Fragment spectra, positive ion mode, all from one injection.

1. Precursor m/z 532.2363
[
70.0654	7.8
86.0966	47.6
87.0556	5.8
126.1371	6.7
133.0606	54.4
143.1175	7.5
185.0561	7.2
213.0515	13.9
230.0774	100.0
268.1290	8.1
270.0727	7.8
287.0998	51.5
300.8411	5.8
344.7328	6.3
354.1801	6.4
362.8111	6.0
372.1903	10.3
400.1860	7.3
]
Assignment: Ion C20H34N7O10+, likely [M+H]+ of C20H33N7O10; structure open. Likely class: Polypeptides. (p = 0.96). RT = 29 s.
Peak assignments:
70.0654 C4H8N+
86.0966 C5H12N+
87.0556 C3H7N2O+
133.0606 C4H9N2O3+
143.1175 C7H15N2O+
185.0561 C7H9N2O4+
230.0774 C8H12N3O5+
268.1290 C12H18N3O4+
287.0998 C10H15N4O6+

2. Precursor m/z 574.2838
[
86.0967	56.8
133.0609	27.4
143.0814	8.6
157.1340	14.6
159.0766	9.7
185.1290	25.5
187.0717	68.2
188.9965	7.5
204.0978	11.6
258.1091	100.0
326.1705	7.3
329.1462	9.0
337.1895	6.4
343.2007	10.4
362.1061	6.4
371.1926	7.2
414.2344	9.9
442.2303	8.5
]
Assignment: Ion C23H40N7O10+, likely [M+H]+ of C23H39N7O10; structure open. (p = 0.96). RT = 34 s.
Peak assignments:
86.0967 C5H12N+
133.0609 C4H9N2O3+
143.0814 C6H11N2O2+
157.1340 C8H17N2O+
159.0766 C6H11N2O3+
185.1290 C9H17N2O2+
187.0717 C7H11N2O4+
204.0978 C7H14N3O4+
326.1705 C15H24N3O5+
329.1462 C13H21N4O6+
362.1061 C10H16N7O8+
442.2303 C19H32N5O7+

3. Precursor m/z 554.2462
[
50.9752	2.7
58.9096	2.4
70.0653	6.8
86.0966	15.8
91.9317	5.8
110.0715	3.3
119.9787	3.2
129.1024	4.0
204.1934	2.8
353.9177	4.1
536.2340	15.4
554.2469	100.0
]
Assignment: Best formula C26H32FN9O2S as [M+H]+; not identified further. RT = 254 s.
Peak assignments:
70.0653 C4H8N+
86.0966 C5H12N+
110.0715 C5H8N3+
129.1024 C6H13N2O+
204.1934 C7H22N7+
536.2340 C26H31FN9OS+ (H2O lost)
554.2469 precursor

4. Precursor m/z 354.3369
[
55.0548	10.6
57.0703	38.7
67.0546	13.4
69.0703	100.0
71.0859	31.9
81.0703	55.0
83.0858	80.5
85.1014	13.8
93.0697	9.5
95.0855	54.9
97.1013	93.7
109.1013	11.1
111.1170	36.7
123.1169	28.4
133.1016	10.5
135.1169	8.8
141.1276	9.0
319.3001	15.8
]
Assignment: Ion formula C22H44NO2+; adduct and structure open. (p = 1.00). RT = 394 s.
Peak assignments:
55.0548 C4H7+
57.0703 C4H9+
67.0546 C5H7+
69.0703 C5H9+
71.0859 C5H11+
81.0703 C6H9+
83.0858 C6H11+
85.1014 C6H13+
93.0697 C7H9+
95.0855 C7H11+
97.1013 C7H13+
109.1013 C8H13+
111.1170 C8H15+
123.1169 C9H15+
133.1016 C10H13+
135.1169 C10H15+
141.1276 C9H17O+
319.3001 C22H39O+ (H2O + NH3 lost)

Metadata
Source: Mus musculus
MS platform: Q Exactive
Extract: methanol-water (1:1)
Material: liver
Method: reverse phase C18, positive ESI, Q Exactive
Dataset: ABX 3D Mouse Plates 1-16
